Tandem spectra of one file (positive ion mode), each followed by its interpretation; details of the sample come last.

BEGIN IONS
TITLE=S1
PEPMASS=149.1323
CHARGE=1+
55.0547 5 C4H7+
67.0546 13 C5H7+
69.0702 8 C5H9+
79.0544 22 C6H7+
81.0700 35 C6H9+
83.0855 2
91.0542 6 C7H7+
93.0699 70 C7H9+
94.0734 2
95.0856 6 C7H11+
105.0333 3
105.0700 5 C8H9+
106.0726 2
107.0855 54 C8H11+
108.0889 2
121.0281 2
121.1011 28 C9H13+
149.1325 100 precursor
END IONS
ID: Composition C11H17+; not identified further. Observed at 6.4 min.

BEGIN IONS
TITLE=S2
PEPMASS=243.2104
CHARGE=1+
81.0704 13 C6H9+
95.0855 17 C7H11+
105.0699 5 C8H9+
107.0856 6 C8H11+
109.1014 9 C8H13+
117.0694 3 C9H9+
119.0852 4 C9H11+
121.1014 4 C9H13+
133.1014 13 C10H13+
135.1171 15 C10H15+
145.1014 5 C11H13+
147.1165 17 C11H15+
149.1330 13 C11H17+
159.1170 5 C12H15+
161.1324 10 C12H17+
187.1478 19 C14H19+
201.1638 4 C15H21+
243.2103 100 precursor
END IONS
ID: Composition C18H27+; not identified further. Observed at 5.1 min.

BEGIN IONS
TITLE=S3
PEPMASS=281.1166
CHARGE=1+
105.0700 4 C8H9+
107.0491 7 C7H7O+
133.0647 100 C9H9O+
134.0680 5
149.0596 10 C9H9O2+
235.1115 2
245.0959 7 C18H13O+
263.1065 18 C18H15O2+
281.1168 20 precursor
END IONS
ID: Composition C18H17O3+; not identified further. Observed at 4.3 min.
Ranked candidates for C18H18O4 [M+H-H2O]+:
  Enterolactone, O=C1OCC(Cc2cccc(O)c2)C1Cc1cccc(O)c1: 0.30
  not listed: 0.70

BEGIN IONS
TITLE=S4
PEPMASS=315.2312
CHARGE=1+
81.0701 11 C6H9+
85.0648 9 C5H9O+
107.0855 11 C8H11+
119.0856 9 C9H11+
121.1011 8 C9H13+
131.0854 10 C10H11+
133.1010 10 C10H13+
135.1171 12 C10H15+
145.1015 28 C11H13+
147.1169 25 C11H15+
159.1168 31 C12H15+
161.1319 14 C12H17+
173.1327 9 C13H17+
183.1175 11 C14H15+
185.1320 8 C14H17+
279.2113 21 C21H27+
297.2199 55 C21H29O+
315.2311 100 precursor
END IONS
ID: Composition C21H31O2+; not identified further. Class: Steroids and steroid derivatives. Observed at 4.0 min.
Ranked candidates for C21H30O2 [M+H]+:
  CC(=O)C1CCC2=C3CC=C4CC(O)CCC4(C)C3CCC21C: 0.24
  not listed: 0.76

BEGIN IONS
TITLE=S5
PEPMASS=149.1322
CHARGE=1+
65.0389 8 C5H5+
79.0544 18 C6H7+
81.0699 17 C6H9+
90.9030 9
93.0698 85 C7H9+
107.0851 71 C8H11+
107.9500 8
121.0283 37
121.1013 31 C9H13+
149.1322 100 precursor
END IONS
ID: Composition C11H17+; not identified further. Observed at 5.2 min.

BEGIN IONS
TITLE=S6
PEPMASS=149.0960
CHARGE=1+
60.9901 1
65.0391 1
79.0543 4 C6H7+
81.0701 1
91.0546 2 C7H7+
93.0698 14 C7H9+
105.0337 8 C7H5O+
105.0698 6 C8H9+
107.0857 2 C8H11+
121.0282 2
121.1011 18 C9H13+
149.0961 100 precursor
END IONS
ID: Composition C10H13O+; not identified further. Observed at 5.8 min.

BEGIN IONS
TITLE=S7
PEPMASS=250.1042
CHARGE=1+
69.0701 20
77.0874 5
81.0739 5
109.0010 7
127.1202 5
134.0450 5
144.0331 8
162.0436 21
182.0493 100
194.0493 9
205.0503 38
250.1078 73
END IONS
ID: No confident match or formula. Observed at 4.2 min.

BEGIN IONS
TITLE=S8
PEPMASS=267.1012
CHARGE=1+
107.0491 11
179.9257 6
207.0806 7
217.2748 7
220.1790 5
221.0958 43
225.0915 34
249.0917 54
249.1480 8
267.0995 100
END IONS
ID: No confident match or formula. Observed at 3.4 min.

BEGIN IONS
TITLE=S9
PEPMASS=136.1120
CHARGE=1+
55.0546 1 C4H7+
67.0545 1 C5H7+
79.0120 1
79.0544 4 C6H7+
80.0574 1
81.0701 4 C6H9+
90.0748 1
91.0541 5 C7H7+
93.0699 3 C7H9+
95.0855 1 C7H11+
107.0853 3 C8H11+
109.0647 3
119.0492 1
121.0885 5 C8H11N+•
136.1120 100 precursor
END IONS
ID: Composition C9H14N+; not identified further. Observed at 3.9 min.

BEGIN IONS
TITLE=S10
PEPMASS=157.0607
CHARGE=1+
61.0401 2
68.9974 5 C3HO2+
69.0338 15 C4H5O+
71.0494 2
86.0601 21 C4H8NO+
97.0284 100 C5H5O2+
98.0316 3
114.0549 28 C5H8NO2+
115.9640 3
129.0657 21 C5H9N2O2+
132.0655 6
157.0608 93 precursor
END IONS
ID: Composition C6H9N2O3+; not identified further. Class: Diazines. Observed at 4.1 min.

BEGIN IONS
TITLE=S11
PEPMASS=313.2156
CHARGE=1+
50.0108 5
60.0838 6
64.0587 6
85.0652 8 C5H9O+
105.0701 9 C8H9+
115.1520 8
115.9784 7
145.1013 13 C11H13+
159.1169 12 C12H15+
166.9919 8
192.9105 8
248.9003 14
253.1951 30 C19H25+
282.9247 8
295.2051 15 C21H27O+
313.2148 100 precursor
END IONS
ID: Composition C21H29O2+; not identified further. Observed at 4.4 min.

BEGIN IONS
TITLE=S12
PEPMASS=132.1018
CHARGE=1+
72.9374 35
86.0965 100 C5H12N+
87.0998 2
90.9475 10
91.0542 10
105.0698 6
113.9637 20
END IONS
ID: Likely formula C6H13NO2 ([M+H]+, ion C6H14NO2+). Observed at 3.3 min.
Ranked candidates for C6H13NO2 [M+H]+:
  Isoleucine, CCC(C)C(N)C(=O)O: 0.50
  Leucine, CC(C)CC(N)C(=O)O: 0.06
  not listed: 0.44

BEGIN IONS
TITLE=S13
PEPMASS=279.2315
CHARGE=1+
67.0546 62 C5H7+
69.0701 25 C5H9+
79.0544 11 C6H7+
80.9481 8
81.0699 76 C6H9+
93.0699 24 C7H9+
95.0855 88 C7H11+
107.0856 26 C8H11+
109.1010 55 C8H13+
121.1016 12 C9H13+
123.1166 37 C9H15+
135.1166 13 C10H15+
147.1173 11 C11H15+
149.1320 11 C11H17+
163.1483 8 C12H19+
243.2110 10 C18H27+
261.2212 27 C18H29O+
279.2316 100 precursor
END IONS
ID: Composition C18H31O2+; not identified further. Class: Fatty Acyls. Observed at 5.9 min.

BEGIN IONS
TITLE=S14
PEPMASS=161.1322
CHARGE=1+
55.0546 1
67.0545 6 C5H7+
69.0700 7 C5H9+
79.0544 3 C6H7+
81.0700 15 C6H9+
91.0542 20 C7H7+
93.0699 16 C7H9+
95.0855 7 C7H11+
105.0698 49 C8H9+
106.0731 2
107.0854 3 C8H11+
119.0854 51 C9H11+
119.9572 3
120.0884 2
133.1011 28 C10H13+
161.1324 100 precursor
END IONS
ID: Composition C12H17+; not identified further. Observed at 5.1 min.

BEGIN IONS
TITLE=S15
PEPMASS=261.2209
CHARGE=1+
67.0547 9 C5H7+
79.0546 10 C6H7+
81.0701 11 C6H9+
93.0702 22 C7H9+
95.0854 16 C7H11+
99.0799 6 C6H11O+
107.0857 8 C8H11+
109.1013 6 C8H13+
119.0860 6 C9H11+
121.1010 38 C9H13+
131.0855 10 C10H11+
133.1013 9 C10H13+
135.1171 21 C10H15+
147.1171 8 C11H15+
161.1325 11 C12H17+
173.1324 5 C13H17+
243.2110 31 C18H27+
261.2213 100 precursor
END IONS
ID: Composition C18H29O+; not identified further. Observed at 6.2 min.

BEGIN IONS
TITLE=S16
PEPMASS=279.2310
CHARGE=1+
55.0547 12 C4H7+
67.0545 66 C5H7+
69.0701 15 C5H9+
79.0544 10 C6H7+
81.0699 100 C6H9+
83.0856 15 C6H11+
93.0698 21 C7H9+
95.0854 100 C7H11+
107.0856 21 C8H11+
109.1011 54 C8H13+
121.1009 25 C9H13+
123.1167 29 C9H15+
133.1013 9 C10H13+
135.1169 21 C10H15+
149.1322 12 C11H17+
161.1324 12 C12H17+
261.2204 16 C18H29O+
279.2316 61 precursor
END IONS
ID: Composition C18H31O2+; not identified further. Observed at 5.3 min.

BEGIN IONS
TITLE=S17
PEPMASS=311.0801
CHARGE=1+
68.0500 5
76.8879 3
108.0441 47 C6H6NO+
155.0676 4
156.0113 67 C6H6NO2S+ (piece *S(=O)(=O)c1ccc(N)cc1)
156.0769 90 C6H10N3O2+ (piece *Nc1cc(OC)nc(OC)n1)
157.9389 4
218.0218 7
225.8545 4
245.1029 22 C12H13N4O2+
250.0894 4
311.0800 100 precursor
END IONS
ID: Putatively Sulfadimethoxine (C12H14N4O4S, [M+H]+): COc1cc(NS(=O)(=O)c2ccc(N)cc2)nc(OC)n1. Observed at 3.8 min.

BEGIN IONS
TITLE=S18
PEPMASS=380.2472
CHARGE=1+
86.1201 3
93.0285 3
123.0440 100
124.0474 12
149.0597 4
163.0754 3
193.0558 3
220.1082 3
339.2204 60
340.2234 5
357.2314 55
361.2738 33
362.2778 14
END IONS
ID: No annotation. Observed at 6.9 min.

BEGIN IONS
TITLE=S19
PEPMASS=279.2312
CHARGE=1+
67.0545 57 C5H7+
69.0702 12 C5H9+
81.0700 88 C6H9+
85.1015 24 C6H13+
93.0698 17 C7H9+
95.0854 94 C7H11+
99.0804 11 C6H11O+
109.1013 50 C8H13+
113.0958 14 C7H13O+
121.1008 15 C9H13+
123.1166 14 C9H15+
133.1008 10 C10H13+
135.1166 10 C10H15+
137.1329 11 C10H17+
149.1328 10 C11H17+
167.1438 11 C11H19O+
261.2217 18 C18H29O+
279.2323 100 precursor
END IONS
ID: Composition C18H31O2+; not identified further. Class: Fatty Acyls. Observed at 4.6 min.

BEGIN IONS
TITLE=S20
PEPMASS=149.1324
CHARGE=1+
69.0703 7 C5H9+
79.0544 12 C6H7+
81.0701 25 C6H9+
93.0698 53 C7H9+
107.0856 51 C8H11+
119.1102 6
121.0286 11
121.0885 6
121.1011 31 C9H13+
149.1324 100 precursor
END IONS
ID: Composition C11H17+; not identified further. Observed at 6.6 min.

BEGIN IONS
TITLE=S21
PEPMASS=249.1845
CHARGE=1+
69.0702 8 C5H9+
81.0700 23 C6H9+
93.0699 30 C7H9+
95.0854 23 C7H11+
107.0858 41 C8H11+
109.1014 9 C8H13+
119.0856 9 C9H11+
121.1013 22 C9H13+
133.1011 23 C10H13+
135.1167 77 C10H15+
149.1325 10 C11H17+
167.1067 7 C10H15O2+
179.1067 6 C11H15O2+
189.1635 31 C14H21+
193.1217 8 C12H17O2+
213.1634 10 C16H21+
231.1744 27 C16H23O+
249.1848 100 precursor
END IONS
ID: Composition C16H25O2+; not identified further. Observed at 6.8 min.

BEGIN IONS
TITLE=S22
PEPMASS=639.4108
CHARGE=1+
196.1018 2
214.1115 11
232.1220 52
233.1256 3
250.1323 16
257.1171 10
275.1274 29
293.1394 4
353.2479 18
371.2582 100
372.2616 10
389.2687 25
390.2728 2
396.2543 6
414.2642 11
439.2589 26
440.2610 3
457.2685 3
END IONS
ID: Not annotated. Observed at 4.2 min.

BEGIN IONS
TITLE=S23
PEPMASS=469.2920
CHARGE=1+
57.0341 3
57.0703 3
69.0704 4 C5H9+
71.0860 5 C5H11+
81.0700 3
83.0860 4
97.1014 3
98.9840 42 H4O4P+
155.0103 100 C3H8O5P+
173.0207 12 C3H10O6P+
229.0469 8 C6H14O7P+
337.2118 2
END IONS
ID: [M+H]+ of LPG O-16:1, C22H45O8P. Observed at 6.6 min.

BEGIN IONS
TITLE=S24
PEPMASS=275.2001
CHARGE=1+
81.0701 15 C6H9+
93.0699 17 C7H9+
95.0853 26 C7H11+
105.0699 13 C8H9+
107.0853 18 C8H11+
109.1011 18 C8H13+
119.0854 14 C9H11+
121.1013 17 C9H13+
133.1011 26 C10H13+
135.1169 16 C10H15+
145.1012 14 C11H13+
147.1168 30 C11H15+
161.1328 29 C12H17+
175.1478 8 C13H19+
215.1792 18 C16H23+
239.1796 19 C18H23+
257.1901 17 C18H25O+
275.1999 100 precursor
END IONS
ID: Composition C18H27O2+; not identified further. Class: Fatty Acyls. Observed at 5.7 min.

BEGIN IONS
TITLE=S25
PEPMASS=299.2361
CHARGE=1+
81.0698 6 C6H9+
85.0649 6 C5H9O+
95.0855 8 C7H11+
109.1011 6 C8H13+
121.1015 7 C9H13+
133.1013 6 C10H13+
134.1366 4
145.1017 6 C11H13+
147.1166 7 C11H15+
159.1170 11 C12H15+
161.1327 9 C12H17+
169.0986 5
173.1328 11 C13H17+
187.1479 10 C14H19+
271.2047 38 C19H27O+
281.2256 54 C21H29+
282.2297 6
299.2357 100 precursor
END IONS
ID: Composition C21H31O+; not identified further. Observed at 4.6 min.
Ranked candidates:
  5beta-pregnan-3,20-dione, CC(=O)C1CCC2C3CCC4CC(=O)CCC4(C)C3CCC12C as [M+H-H2O]+: 0.36
  CC1=CCC2=C3CCC4CC(=O)CCC4(C)C3CCC2(C)C1 as [M+H]+: 0.04
  C=C=C1CCC2C3CC=C4CC(O)CCC4(C)C3CCC12C as [M+H]+: 0.04
  not listed: 0.56

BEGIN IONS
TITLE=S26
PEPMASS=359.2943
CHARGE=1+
67.0545 14 C5H7+
81.0701 64 C6H9+
93.0699 23 C7H9+
95.0854 65 C7H11+
107.0855 41 C8H11+
109.1012 41 C8H13+
121.1012 55 C9H13+
123.1167 13 C9H15+
135.1167 80 C10H15+
147.1166 17 C11H15+
149.1324 47 C11H17+
161.1324 14 C12H17+
163.1481 37 C12H19+
177.1273 15 C12H17O+
181.1220 14 C11H17O2+
195.1382 21 C12H19O2+
249.1845 14 C16H25O2+
359.2946 100 precursor
END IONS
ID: Neutral formula C24H40O3 ([M+H-H2O]+); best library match Lithocholic acid, SMILES CC(CCC(=O)O)C1CCC2C3CCC4CC(O)CCC4(C)C3CCC12C. Observed at 6.8 min.

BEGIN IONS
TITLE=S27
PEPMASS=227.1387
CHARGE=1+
75.9938 4
86.0603 4 C4H8NO+
91.0541 73 C7H7+
92.0579 14
97.0284 14 C5H5O2+
129.0665 5 C5H9N2O2+
146.1773 4
157.0605 100 C6H9N2O3+
171.1171 4
179.0310 4
END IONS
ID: Likely formula C11H18N2O3 ([M+H]+, ion C11H19N2O3+). Observed at 5.0 min.
Ranked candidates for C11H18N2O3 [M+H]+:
  pentobarbital, CCCC(C)C1(CC)C(=O)NC(=O)NC1=O: 0.30
  5-ethyl-5-pentan-3-yl-1,3-diazinane-2,4,6-trione, CCC(CC)C1(CC)C(=O)NC(=O)NC1=O: 0.07
  Amobarbital, CCC1(CCC(C)C)C(=O)N=C(O)NC1=O: 0.04
  5-ethyl-5-(2-methylbutan-2-yl)-1,3-diazinane-2,4,6-trione, CCC(C)(C)C1(CC)C(=O)NC(=O)NC1=O: 0.03
  not listed: 0.56

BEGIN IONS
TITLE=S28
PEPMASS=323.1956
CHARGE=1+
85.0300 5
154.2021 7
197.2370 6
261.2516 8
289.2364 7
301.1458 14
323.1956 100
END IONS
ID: Unknown. Observed at 7.5 min.

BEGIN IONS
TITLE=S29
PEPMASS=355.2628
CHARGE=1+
81.0700 6 C6H9+
95.0855 6 C7H11+
107.0853 6 C8H11+
109.1011 7 C8H13+
121.1009 6 C9H13+
145.1010 59 C11H13+
147.1166 8 C11H15+
149.1324 26 C11H17+
159.1167 7 C12H15+
199.1480 11 C15H19+
201.1634 6 C15H21+
213.1637 9 C16H21+
215.1795 6 C16H23+
245.1532 5 C16H21O2+
309.2569 100 C23H33+
310.2603 13
337.2519 11 C24H33O+
355.2628 71 precursor
END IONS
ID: Composition C24H35O2+; not identified further. Class: Steroids and steroid derivatives. Observed at 5.4 min.

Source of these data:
Organism: Rattus
MS platform: Q Exactive
Preparation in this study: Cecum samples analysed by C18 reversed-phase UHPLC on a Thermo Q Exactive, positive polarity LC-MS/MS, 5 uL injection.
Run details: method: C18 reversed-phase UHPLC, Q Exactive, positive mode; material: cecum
Project: SEED - Rat Cecum
Keywords: SEED, CMI, rat, cecum
